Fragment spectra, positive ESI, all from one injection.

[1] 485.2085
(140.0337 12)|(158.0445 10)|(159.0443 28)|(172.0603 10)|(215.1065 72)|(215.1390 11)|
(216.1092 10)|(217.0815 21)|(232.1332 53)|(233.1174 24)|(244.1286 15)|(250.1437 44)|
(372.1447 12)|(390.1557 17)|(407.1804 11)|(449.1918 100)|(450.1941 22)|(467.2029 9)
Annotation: Ion C22H33N2O10+, likely [M+H]+ of C22H32N2O10; structure open. Likely class: Carboxylic acids and derivatives. It comes off at 5.4 min.
Ranked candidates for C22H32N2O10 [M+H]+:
  CC(=O)NC(CC(=O)O)C(O)C(O)C(=O)NC(CC(C)C)C(O)Cc1cccc(O)c1C(=O)O (in silico) 0.18
  something else 0.82

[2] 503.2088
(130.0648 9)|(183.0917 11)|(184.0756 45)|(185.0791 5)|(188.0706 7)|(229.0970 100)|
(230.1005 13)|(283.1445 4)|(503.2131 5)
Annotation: Unassigned. It comes off at 5.5 min.

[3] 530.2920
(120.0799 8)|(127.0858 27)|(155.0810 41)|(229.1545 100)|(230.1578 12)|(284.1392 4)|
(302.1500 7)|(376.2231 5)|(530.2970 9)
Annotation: Ion C27H40N5O6+, likely [M+H]+ of C27H39N5O6; structure open. It comes off at 5.6 min.
Ranked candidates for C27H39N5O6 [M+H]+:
  CCC(C)C(NC(=O)C1CCCN1C(=O)C(Cc1ccccc1)NC(=O)C1CCCN1C(=O)CN)C(=O)O 0.49
  CC(C)CC(NC(=O)C1CCCN1C(=O)C(Cc1ccccc1)NC(=O)C1CCCN1C(=O)CN)C(=O)O 0.21
  something else 0.30

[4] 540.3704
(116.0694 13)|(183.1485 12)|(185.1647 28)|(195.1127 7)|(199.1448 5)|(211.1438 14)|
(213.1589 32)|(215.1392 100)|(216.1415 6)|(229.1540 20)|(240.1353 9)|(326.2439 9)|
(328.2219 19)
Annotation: Ion C27H50N5O6+, likely [M+H]+ of C27H49N5O6; structure open. It comes off at 5.7 min.

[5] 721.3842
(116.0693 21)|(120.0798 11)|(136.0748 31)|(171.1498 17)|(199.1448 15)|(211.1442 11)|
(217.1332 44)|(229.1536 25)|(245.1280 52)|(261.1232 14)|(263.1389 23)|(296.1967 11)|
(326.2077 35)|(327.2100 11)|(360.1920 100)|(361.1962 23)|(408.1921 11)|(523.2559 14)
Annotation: Ion C38H53N6O8+, likely [M+H]+ of C38H52N6O8; structure open. Likely class: Polypeptides. It comes off at 5.7 min.

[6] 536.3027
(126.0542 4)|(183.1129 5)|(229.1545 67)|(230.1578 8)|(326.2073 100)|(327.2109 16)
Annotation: Ion C26H42N5O7+, likely [M+H]+ of C26H41N5O7; structure open. Likely class: Polypeptides. It comes off at 6.0 min.
Ranked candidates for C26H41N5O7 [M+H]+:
  CCC(C)C(NC(=O)C1CCCN1C(=O)C1CCCN1C(=O)C(NC(=O)C1CCC(=O)N1)C(C)C)C(=O)O (in silico) 0.10
  CC(C)CC(NC(=O)C1CCCN1C(=O)C1CCCN1C(=O)C(NC(=O)C1CCC(=O)N1)C(C)C)C(=O)O (in silico) 0.06
  something else 0.84

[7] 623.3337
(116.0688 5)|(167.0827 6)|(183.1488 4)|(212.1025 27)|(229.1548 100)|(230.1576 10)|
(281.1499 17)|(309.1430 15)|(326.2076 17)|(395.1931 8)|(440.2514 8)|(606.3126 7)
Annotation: Ion C29H47N6O9+, likely [M+H]+ of C29H46N6O9; structure open. It comes off at 6.3 min.

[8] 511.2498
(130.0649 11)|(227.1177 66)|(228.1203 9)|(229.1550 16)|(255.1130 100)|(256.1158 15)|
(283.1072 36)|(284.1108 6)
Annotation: Ion C27H35N4O6+, likely [M+H]+ of C27H34N4O6; structure open. It comes off at 6.7 min.

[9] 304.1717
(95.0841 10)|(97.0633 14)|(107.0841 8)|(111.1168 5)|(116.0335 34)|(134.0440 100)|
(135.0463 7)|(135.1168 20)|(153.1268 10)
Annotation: Ion C14H26NO6+, likely [M+H]+ of C14H25NO6; structure open. It comes off at 6.8 min.
Ranked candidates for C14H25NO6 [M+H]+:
  3-hydroxydecanoyl aspartic acid, CCCCCCCC(O)CC(=O)NC(CC(=O)O)C(=O)O (in silico) 0.15
  something else 0.85

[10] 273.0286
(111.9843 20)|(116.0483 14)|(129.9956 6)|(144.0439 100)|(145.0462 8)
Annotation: Ion C13H9N2O3S+, likely [M+H]+ of C13H8N2O3S; structure open. Likely class: Indoles and derivatives. It comes off at 6.9 min.
Ranked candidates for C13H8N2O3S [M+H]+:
  Indolokine A5, O=C(O)c1csc(C(=O)c2c[nH]c3ccccc23)n1 0.48
  1H-indole-3-carbonyl 1,3-thiazole-4-carboxylate, O=C(OC(=O)c1c[nH]c2ccccc12)c1cscn1 0.08
  something else 0.44

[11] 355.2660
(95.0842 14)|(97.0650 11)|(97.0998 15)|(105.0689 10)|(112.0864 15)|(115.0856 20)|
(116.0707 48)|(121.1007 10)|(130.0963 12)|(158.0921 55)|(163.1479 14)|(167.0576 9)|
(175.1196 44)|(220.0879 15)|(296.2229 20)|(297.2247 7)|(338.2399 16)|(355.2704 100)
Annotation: Level 3: related to FA 14:1 amide of arginine, with -C2H4 (-28.0313 Da). Likely C18H34N4O3, observed as [M+H]+. The formula is firmer than the structure. It comes off at 7.5 min.

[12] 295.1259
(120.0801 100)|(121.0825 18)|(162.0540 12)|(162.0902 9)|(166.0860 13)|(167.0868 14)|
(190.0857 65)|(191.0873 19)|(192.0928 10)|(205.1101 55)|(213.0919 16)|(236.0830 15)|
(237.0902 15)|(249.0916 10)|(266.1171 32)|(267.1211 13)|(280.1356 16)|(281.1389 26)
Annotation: Ion C14H19N2O5+, likely [M+H]+ of C14H18N2O5; structure open. Likely class: Carboxylic acids and derivatives. It comes off at 8.8 min.

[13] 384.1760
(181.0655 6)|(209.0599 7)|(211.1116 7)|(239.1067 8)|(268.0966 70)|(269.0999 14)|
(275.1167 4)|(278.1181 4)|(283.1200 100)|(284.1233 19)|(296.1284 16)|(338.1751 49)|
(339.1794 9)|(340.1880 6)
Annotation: Ion C22H26NO5+, likely [M+H]+ of C22H25NO5; structure open. It comes off at 10.5 min.

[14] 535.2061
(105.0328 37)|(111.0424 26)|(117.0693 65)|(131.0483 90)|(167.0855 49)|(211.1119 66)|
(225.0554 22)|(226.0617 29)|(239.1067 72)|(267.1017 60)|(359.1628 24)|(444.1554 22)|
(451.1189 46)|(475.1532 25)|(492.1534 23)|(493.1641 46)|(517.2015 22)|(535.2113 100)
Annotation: Ion C34H31O6+, likely [M+H]+ of C34H30O6; structure open. It comes off at 10.8 min.
Ranked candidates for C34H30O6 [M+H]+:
  CC(C)C1=C(O)C(=O)C(C=Cc2ccccc2)=C(C2=C(C=Cc3ccccc3)C(=O)C(O)=C(C(C)C)C2=O)C1=O (in silico) 0.12
  something else 0.88

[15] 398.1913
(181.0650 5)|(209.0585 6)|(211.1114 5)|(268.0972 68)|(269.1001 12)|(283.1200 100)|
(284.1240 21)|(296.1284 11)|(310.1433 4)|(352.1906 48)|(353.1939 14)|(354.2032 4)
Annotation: Ion C23H28NO5+, likely [M+H]+ of C23H27NO5; structure open. It comes off at 10.9 min.

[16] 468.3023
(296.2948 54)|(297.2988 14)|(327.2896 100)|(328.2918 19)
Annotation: Composition C22H47NO7P+; not identified further. Likely class: Glycerophospholipids. It comes off at 11.1 min.

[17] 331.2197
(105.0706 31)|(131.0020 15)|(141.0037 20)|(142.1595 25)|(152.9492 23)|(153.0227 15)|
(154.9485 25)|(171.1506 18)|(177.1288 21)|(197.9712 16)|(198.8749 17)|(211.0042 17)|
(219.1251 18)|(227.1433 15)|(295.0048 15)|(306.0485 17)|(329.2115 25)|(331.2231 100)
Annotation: No annotation. It comes off at 11.4 min.

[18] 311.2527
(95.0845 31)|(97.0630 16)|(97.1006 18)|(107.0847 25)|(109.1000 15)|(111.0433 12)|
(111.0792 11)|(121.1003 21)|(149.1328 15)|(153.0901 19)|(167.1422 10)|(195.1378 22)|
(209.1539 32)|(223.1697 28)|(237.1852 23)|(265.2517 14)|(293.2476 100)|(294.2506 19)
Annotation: Composition C19H35O3+; not identified further. It comes off at 11.8 min.

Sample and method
Species: Photorhabdus or Xenorhabdus
Instrument: impact
Preparation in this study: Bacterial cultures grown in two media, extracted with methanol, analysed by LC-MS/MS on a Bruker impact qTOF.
Material: bacterial culture extract
Extract: methanol
Method: Bruker impact qTOF LC-MS/MS
Study: PhotoXeno Thai screen
Tags: Thailand, Bacteria, Xenorhabdus, Photorhabdus
MassIVE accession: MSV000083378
